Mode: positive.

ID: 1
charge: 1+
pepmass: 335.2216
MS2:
109.1020/16 [C8H13+]
131.0888/10
149.0957/13 [C10H13O+]
157.0980/9
167.1064/10 [C10H15O2+]
179.1367/6
191.1032/7
201.1615/20 [C15H21+]
213.1638/9 [C16H21+]
214.1757/8
227.1422/6
243.2127/9 [C18H27+ (loss of C2H4O4)]
247.1740/6
249.1458/15 [C15H21O3+ (loss of C5H10O)]
253.1980/8
254.1951/11
259.1685/24 [C17H23O2+ (loss of C3H8O2)]
271.2077/30 [C19H27O+ (loss of CH2O2 + H2O)]
272.2128/7
273.1873/6 [C18H25O2+ (loss of C2H6O2)]
289.2162/30 [C19H29O2+ (loss of CH2O2)]
299.2051/19
301.2216/11
317.2072/15 [C20H29O3+ (loss of H2O)]
318.2184/10
319.2267/9
333.3106/6
335.2203/100 [C20H31O4+ (precursor)]
ID: C20H31O4+; most likely C20H30O4 as [M+H]+. No structure assigned. Eluted at 5.6 min.

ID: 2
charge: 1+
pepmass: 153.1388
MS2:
110.0970/5 [C7H12N+ (loss of C2H5N)]
111.0918/5 [C6H11N2+ (loss of C3H6)]
112.0822/4
125.1078/4 [C7H13N2+ (loss of C2H4)]
134.0754/3
153.1395/100 [C9H17N2+ (precursor)]
ID: Ion formula C9H17N2+; adduct and structure open. Eluted at 9.9 min.

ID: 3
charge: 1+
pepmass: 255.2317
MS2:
83.0847/8 [C6H11+]
85.1011/12 [C6H13+]
95.0862/9 [C7H11+]
97.1023/13 [C7H13+]
109.1006/11 [C8H13+]
111.0801/10 [C7H11O+]
115.0763/12 [C6H11O2+]
121.0998/12 [C9H13+]
125.0984/7
129.0908/14 [C7H13O2+]
135.1174/26 [C10H15+]
139.1132/12 [C9H15O+]
143.1050/13 [C8H15O2+]
149.1327/17
153.1280/16 [C10H17O+]
157.1240/11
163.1483/9
167.1421/18 [C11H19O+ (loss of C5H12O)]
171.1353/13
177.1644/7
181.1585/13 [C12H21O+ (loss of C4H10O)]
185.1548/13 [C11H21O2+ (loss of C5H10)]
199.1698/12 [C12H23O2+ (loss of C4H8)]
219.2102/97 [C16H27+ (loss of 2 H2O)]
220.2166/17
237.2214/100 [C16H29O+ (loss of H2O)]
238.2263/18
255.2311/39 [C16H31O2+ (precursor)]
ID: C16H30O2, [M+H]+: FA 16:1 or an isomer (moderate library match). (fatty acid). Eluted at 7.2 min.

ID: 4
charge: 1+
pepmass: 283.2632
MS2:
85.1025/9 [C6H13+]
97.1027/11 [C7H13+]
107.0832/8
111.1162/9 [C8H15+]
115.0743/16 [C6H11O2+]
121.1014/17 [C9H13+]
125.0954/12 [C8H13O+]
125.1316/9 [C9H17+]
135.1154/15 [C10H15+]
139.1102/26 [C9H15O+]
143.1061/9 [C8H15O2+]
149.1324/10 [C11H17+]
153.1252/12
157.1237/10 [C9H17O2+]
163.1481/17
167.1452/13
171.1384/14 [C10H19O2+]
177.1639/18
181.1604/12 [C12H21O+]
185.1551/20 [C11H21O2+ (loss of C7H14)]
199.1682/9 [C12H23O2+ (loss of C6H12)]
209.1910/14 [C14H25O+ (loss of C4H10O)]
213.1855/11 [C13H25O2+ (loss of C5H10)]
227.1997/8 [C14H27O2+ (loss of C4H8)]
247.2411/54 [C18H31+ (loss of 2 H2O)]
265.2516/100 [C18H33O+ (loss of H2O)]
266.2567/32
283.2630/34 [C18H35O2+ (precursor)]
ID: Ion formula C18H35O2+; adduct and structure open. Eluted at 7.7 min.

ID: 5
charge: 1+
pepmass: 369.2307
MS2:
85.1014/72 [C6H13+]
99.1180/19 [C7H15+]
100.1257/4
107.0707/100 [C4H11O3+]
108.0753/7
113.1322/60 [C8H17+]
114.1220/4
114.1359/5
125.1341/6 [C9H17+]
127.1480/49 [C9H19+]
128.1499/6
141.1607/5
151.1114/5 [C10H15O+]
159.1195/5 [C9H19S+]
181.1306/5
183.2157/6
187.0285/14 [C4H11O6S+]
189.1754/5
228.0471/5
260.2039/4
277.2218/11 [C15H33O2S+ (loss of C2H4O4)]
282.2836/42
288.2564/4
289.2721/22 [C17H37O3+ (loss of SO3)]
290.2955/5
309.1600/5
351.2512/5
351.2845/4
ID: C17H37O6S+; most likely C17H36O6S as [M+H]+. No structure assigned. Class: Organic sulfuric acids and derivatives. Eluted at 5.8 min.
Ranked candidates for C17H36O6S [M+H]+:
  2-(2-tridecoxyethoxy)ethyl hydrogen sulfate, CCCCCCCCCCCCCOCCOCCOS(=O)(=O)O (0.27)
  2-(2-tridecan-2-yloxyethoxy)ethyl hydrogen sulfate, CCCCCCCCCCCC(C)OCCOCCOS(=O)(=O)O (0.07)
  something else (0.66)

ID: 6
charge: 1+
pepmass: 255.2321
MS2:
85.1003/20 [C6H13+]
97.1023/14 [C7H13+]
99.1193/15
107.0893/18
109.1065/15
111.0805/27 [C7H11O+]
115.0729/32
121.1005/11 [C9H13+]
135.1151/26 [C10H15+]
137.1357/20
139.1502/16
141.1630/20 [C10H21+]
143.1039/25
153.1315/26
154.1315/13
163.1442/42
167.1091/13
167.1447/13 [C11H19O+ (loss of C5H12O)]
171.1375/38 [C10H19O2+ (loss of C6H12)]
181.1573/21 [C12H21O+ (loss of C4H10O)]
185.1581/26
199.1431/33
199.1767/30
219.2127/100 [C16H27+ (loss of 2 H2O)]
220.2146/27
237.2210/83 [C16H29O+ (loss of H2O)]
238.2234/17
255.2315/35 [C16H31O2+ (precursor)]
ID: Ion formula C16H31O2+; adduct and structure open. Eluted at 7.1 min.

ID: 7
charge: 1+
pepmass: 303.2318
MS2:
91.0551/16 [C7H7+]
97.1140/5
109.1013/9 [C8H13+]
123.1173/22 [C9H15+]
139.1100/11 [C9H15O+]
147.1161/7 [C11H15+]
148.1195/5
149.1292/7
167.1056/12 [C10H15O2+]
173.1330/5 [C13H17+]
179.1071/5 [C11H15O2+]
191.1800/6 [C14H23+]
193.1204/11 [C12H17O2+]
201.1622/5 [C15H21+]
209.1904/8 [C14H25O+ (loss of C6H6O)]
212.2390/8
219.1340/6
228.1869/8
229.1632/5
255.2139/6
256.2149/6
257.2264/57 [C19H29+ (loss of CH2O2)]
258.2259/17
274.1906/5
283.2238/7
286.2204/5
301.2206/16
303.2330/100 [C20H31O2+ (precursor)]
ID: Ion formula C20H31O2+; adduct and structure open. Eluted at 6.1 min.

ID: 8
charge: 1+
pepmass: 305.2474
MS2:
95.0867/4 [C7H11+]
107.0855/5 [C8H11+]
109.1012/5 [C8H13+]
123.1164/6 [C9H15+]
125.1313/4 [C9H17+]
133.1007/4 [C10H13+]
135.1135/7
149.1301/6
151.1484/4 [C11H19+]
161.1328/9 [C12H17+]
163.1485/8 [C12H19+]
177.1665/8
189.1657/5 [C14H21+]
203.1848/4
259.2418/87 [C19H31+ (loss of CH2O2)]
260.2470/18
287.2385/8 [C20H31O+ (loss of H2O)]
288.2481/6
305.2477/100 [C20H33O2+ (precursor)]
ID: C20H33O2+; most likely C20H32O2 as [M+H]+. No structure assigned. Eluted at 7.3 min.
Ranked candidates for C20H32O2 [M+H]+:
  8-Abietenic acid, CC(C)C1CCC2=C(CCC3C(C)(C(=O)O)CCCC23C)C1 (0.23)
  Dihydroisopimaric acid, CCC1(C)CCC2C(=CCC3C(C)(C(=O)O)CCCC23C)C1 (0.07)
  something else (0.70)

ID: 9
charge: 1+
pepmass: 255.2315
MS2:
81.0704/12 [C6H9+]
83.0865/8 [C6H11+]
85.1027/16 [C6H13+]
93.0752/8
97.0642/8 [C6H9O+]
97.1010/22 [C7H13+]
99.0816/10 [C6H11O+]
111.0803/9 [C7H11O+]
121.0990/13
123.1175/10 [C9H15+]
127.1143/7
129.0872/8
135.1183/16 [C10H15+]
139.1125/18 [C9H15O+]
139.1481/13 [C10H19+]
153.1293/26
153.1638/17 [C11H21+]
163.1470/25
171.1378/18 [C10H19O2+ (loss of C6H12)]
177.1631/21 [C13H21+ (loss of C3H10O2)]
181.1590/13 [C12H21O+ (loss of C4H10O)]
199.1685/14 [C12H23O2+ (loss of C4H8)]
213.8934/7
219.2112/77 [C16H27+ (loss of 2 H2O)]
220.2159/22
237.2218/100 [C16H29O+ (loss of H2O)]
238.2270/14
255.2320/53 [C16H31O2+ (precursor)]
ID: Ion formula C16H31O2+; adduct and structure open. Eluted at 7.2 min.

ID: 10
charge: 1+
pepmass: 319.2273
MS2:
85.1006/2 [C6H13+]
99.1148/2
109.0992/3 [C8H13+]
127.1499/1
147.1165/4 [C11H15+]
151.0960/8
152.1003/2
159.1148/3 [C12H15+]
177.1372/1
189.1629/2 [C14H21+]
191.1441/3 [C13H19O+]
199.1521/1
203.1438/3 [C14H19O+]
231.2073/3
231.2295/1
232.2145/2
237.2458/2
245.1963/3
245.2274/5 [C18H29+ (loss of C2H2O3)]
255.2097/17 [C19H27+ (loss of CH2O2 + H2O)]
256.2150/4
258.1945/2
271.2018/1
273.2220/30 [C19H29O+ (loss of CH2O2)]
274.2219/4
301.2157/8 [C20H29O2+ (loss of H2O)]
317.2097/2
319.2256/100 [C20H31O3+ (precursor)]
ID: Ion formula C20H31O3+; adduct and structure open. Eluted at 5.7 min.

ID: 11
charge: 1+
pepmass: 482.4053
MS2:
89.0590/10
133.0865/18
177.1117/6
239.1497/5 [C10H23O6+]
283.1745/100 [C12H27O7+]
284.1798/10
465.3779/12 [C25H53O7+ (loss of NH3)]
466.3774/6 [C24H52NO7+ (loss of CH4)]
480.5510/6
482.4062/34 [C25H56NO7+ (precursor)]
ID: C25H56NO7+; most likely C25H52O7 as [M+NH4]+. No structure assigned. Class: Organooxygen compounds. Eluted at 6.9 min.
Ranked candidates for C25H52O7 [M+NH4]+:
  CCCCCCCCCCCCCOCCOCCOCCOCCOCCOCCO (0.30)
  CCCCCCCCCCCC(C)OCCOCCOCCOCCOCCOCCO (in silico) (0.06)
  CCCCCCC(CCCCC)COCCOCCOCCOCCOCCOCCO (0.03)
  something else (0.61)

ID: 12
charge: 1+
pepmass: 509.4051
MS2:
89.0590/8
133.0863/19
177.1135/13
221.1444/5
283.1772/7 [C12H27O7+]
327.2022/100 [C14H31O8+]
328.2048/19
509.4063/4 [C27H57O8+ (precursor)]
ID: Ion formula C27H57O8+; adduct and structure open. Another ion of the same compound would help confirm this. Eluted at 6.9 min.

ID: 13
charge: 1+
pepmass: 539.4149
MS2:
85.1006/5 [C6H13+]
89.0602/19 [C4H9O2+]
97.1008/5 [C7H13+]
113.1327/6 [C8H17+]
117.0914/8 [C6H13O2+]
133.0856/55 [C6H13O3+]
134.0895/4
161.1137/3
169.1947/4 [C12H25+]
177.1122/29 [C8H17O4+]
213.2208/9 [C14H29O+]
215.1316/3
221.1379/15 [C10H21O5+]
239.1510/7 [C10H23O6+]
254.2441/3
257.2488/27 [C16H33O2+]
265.1594/6
301.2732/19 [C18H37O3+]
309.1895/3 [C14H29O7+]
327.2010/13 [C14H31O8+]
353.2220/3
371.2272/20 [C16H35O9+]
451.3596/3 [C24H51O7+ (loss of C4H8O2)]
457.3488/5 [C26H49O6+ (loss of C2H10O3)]
495.3896/18 [C26H55O8+ (loss of C2H4O)]
496.3918/4
505.2789/7
539.4130/100 [C28H59O9+ (precursor)]
ID: C28H59O9+; most likely C28H58O9 as [M+H]+. No structure assigned. Class: Organooxygen compounds. Eluted at 6.7 min.
Ranked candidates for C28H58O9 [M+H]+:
  Octaethylene glycol monododecyl ether, CCCCCCCCCCCCOCCOCCOCCOCCOCCOCCOCCOCCO (0.50)
  something else (0.50)

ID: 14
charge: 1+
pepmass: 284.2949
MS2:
85.1013/100 [C6H13+]
86.1055/5
99.1170/52 [C7H15+]
100.1199/7
113.1317/38 [C8H17+]
114.1355/7
127.1490/37 [C9H19+]
128.1518/4
141.1623/23 [C10H21+]
155.1793/26 [C11H23+]
156.1843/5
169.1972/15
183.2118/7 [C13H27+]
225.2571/28 [C16H33+ (loss of C2H5NO)]
284.2969/5 [C18H38NO+ (precursor)]
ID: Ion formula C18H38NO+; adduct and structure open. Eluted at 8.0 min.

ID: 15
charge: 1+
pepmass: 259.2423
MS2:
107.0857/4 [C8H11+]
149.1317/6 [C11H17+]
163.1499/9 [C12H19+ (loss of C7H12)]
177.1638/92 [C13H21+ (loss of C6H10)]
178.1708/9
189.1635/65 [C14H21+ (loss of C5H10)]
190.1668/15
203.1804/6 [C15H23+ (loss of C4H8)]
259.2432/100 [C19H31+ (precursor)]
ID: Ion formula C19H31+; adduct and structure open. Eluted at 7.4 min.
Ranked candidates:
  5alpha-Androstan-3beta-ol, CC12CCCC1C1CCC3CC(O)CCC3(C)C1CC2 as [M+H-H2O]+ (0.08)
  CCCC=CC=C(C)C=CC1=C(C)CCCC1(C)C as [M+H]+ (0.05)
  something else (0.87)

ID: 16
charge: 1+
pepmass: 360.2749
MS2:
170.1216/5
188.1286/100 [C9H18NO3+]
206.1396/17 [C9H20NO4+]
255.2453/4
360.2742/47 [C19H38NO5+ (precursor)]
ID: C19H38NO5+; most likely C19H37NO5 as [M+H]+. No structure assigned. Eluted at 5.7 min.
Ranked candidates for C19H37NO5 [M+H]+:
  CCCCCCCCCC(=O)OCCCNC(=O)C(O)C(C)(C)CO (in silico) (0.18)
  something else (0.82)

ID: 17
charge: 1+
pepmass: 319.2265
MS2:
89.0592/1
105.0742/1
135.0860/1
139.1130/2 [C9H15O+]
147.1136/2
149.1309/2 [C11H17+]
151.0935/2
151.1119/2 [C10H15O+]
165.1278/3 [C11H17O+]
167.1427/2 [C11H19O+]
173.1285/2
179.1078/1 [C11H15O2+]
194.1286/1
201.1633/1 [C15H21+]
209.1198/1
217.1178/2
217.1561/1 [C15H21O+]
246.1522/1
255.2099/4 [C19H27+ (loss of CH2O2 + H2O)]
257.2263/5 [C19H29+ (loss of CH2O3)]
271.2083/2 [C19H27O+ (loss of CH4O2)]
273.2188/11 [C19H29O+ (loss of CH2O2)]
274.2247/4
274.3070/1
301.2177/8 [C20H29O2+ (loss of H2O)]
302.2151/1
303.2327/7
319.2281/100 [C20H31O3+ (precursor)]
ID: Ion formula C20H31O3+; adduct and structure open. Eluted at 5.8 min.

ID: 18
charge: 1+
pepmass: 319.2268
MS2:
89.0605/3
109.1004/3 [C8H13+]
135.1133/2
147.1163/10 [C11H15+]
149.0962/3 [C10H13O+]
151.0972/3
159.1170/3 [C12H15+]
185.1361/2
193.1217/3 [C12H17O2+]
199.1454/5
229.1938/3 [C17H25+ (loss of C3H6O3)]
231.2079/3 [C17H27+ (loss of C3H4O3)]
232.2189/2
245.2250/4 [C18H29+ (loss of C2H2O3)]
253.1960/5 [C19H25+ (loss of CH6O3)]
254.1980/2
255.2112/15 [C19H27+ (loss of CH2O2 + H2O)]
271.2051/8 [C19H27O+ (loss of CH4O2)]
272.2056/5
273.2232/42 [C19H29O+ (loss of CH2O2)]
274.2218/9
275.2317/2
299.2027/8
300.2118/3
301.2191/12 [C20H29O2+ (loss of H2O)]
303.2336/3
317.2115/25
319.2267/100 [C20H31O3+ (precursor)]
ID: Ion formula C20H31O3+; adduct and structure open. Eluted at 5.8 min.

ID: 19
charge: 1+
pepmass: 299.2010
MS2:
117.0613/6
141.0721/5
155.0842/9 [C12H11+]
157.1083/5
170.1140/7
171.1187/8
181.1007/5 [C14H13+]
183.1157/8 [C14H15+]
185.0959/5 [C13H13O+]
185.1261/6
197.1077/8
197.1403/8
198.1036/5
198.1405/6
210.1380/8
211.1459/9 [C16H19+ (loss of C4H8O2)]
212.1535/12
237.0951/5
239.1421/6 [C17H19O+ (loss of C3H8O)]
239.2400/10
253.1956/76 [C19H25+ (loss of CH2O2)]
254.1956/11
255.2092/11 [C19H27+ (loss of CO2)]
265.2010/5
281.1956/16
282.1957/9
286.1944/5
299.2012/100 [C20H27O2+ (precursor)]
ID: Ion formula C20H27O2+; adduct and structure open. Eluted at 5.6 min.

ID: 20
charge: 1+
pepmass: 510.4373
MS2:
89.0603/14
133.0851/16
177.1118/8
283.1766/10 [C12H27O7+]
299.2947/4
493.4095/100 [C27H57O7+ (loss of NH3)]
494.4104/40
495.4111/4
508.5766/13
510.4353/69 [C27H60NO7+ (precursor)]
ID: Ion formula C27H60NO7+; adduct and structure open. Eluted at 7.7 min.

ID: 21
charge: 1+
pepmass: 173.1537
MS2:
83.0434/5
85.1012/13 [C6H13+ (loss of C4H8O2)]
93.0685/2 [C7H9+ (loss of C3H12O2)]
95.0862/7 [C7H11+ (loss of C3H10O2)]
103.0745/18 [C5H11O2+ (loss of C5H10)]
121.0883/6
132.0057/6
149.9362/4
165.0585/5
173.1543/100 [C10H21O2+ (precursor)]
ID: C10H21O2+; most likely C10H20O2 as [M+H]+. No structure assigned. Eluted at 5.5 min.
Ranked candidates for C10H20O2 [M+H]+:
  2-Methylbutyl isovalerate, CCC(C)COC(=O)CC(C)C (0.32)
  3-Methylbutyl 2-methylbutanoate, CCC(C)C(=O)OCCC(C)C (0.06)
  Pentyl 3-methylbutanoate, CCCCCOC(=O)CC(C)C (0.05)
  Pentyl pentanoate, CCCCCOC(=O)CCCC (0.04)
  Isoamyl valerate, CCCCC(=O)OCCC(C)C (0.04)
  something else (0.49)

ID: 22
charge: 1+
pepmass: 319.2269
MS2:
109.0977/1
121.1003/2 [C9H13+]
123.1169/4 [C9H15+]
133.1032/2
159.1142/2
161.0953/3 [C11H13O+]
163.1447/1
165.1268/2 [C11H17O+]
173.1306/2 [C13H17+]
177.1281/1 [C12H17O+]
189.1700/2
191.1444/1 [C13H19O+]
199.1512/2
200.1501/1
217.1581/10 [C15H21O+]
218.1645/2
231.1783/2
255.2125/5 [C19H27+ (loss of CH2O2 + H2O)]
256.2541/1
263.1654/17 [C16H23O3+ (loss of C4H8)]
264.1654/3
273.2212/14 [C19H29O+ (loss of CH2O2)]
274.2279/3
277.1832/1
290.1848/1
301.2180/4 [C20H29O2+ (loss of H2O)]
302.2139/1
319.2265/100 [C20H31O3+ (precursor)]
ID: C20H31O3+; most likely C20H30O3 as [M+H]+. No structure assigned. Class: Prenol lipids. Eluted at 6.0 min.

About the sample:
Sample origin: Homo sapiens
Mass spectrometer: maXis
Preparation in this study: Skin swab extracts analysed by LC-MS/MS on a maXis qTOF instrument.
Material: skin swab extract
Title: skin swabs
Repository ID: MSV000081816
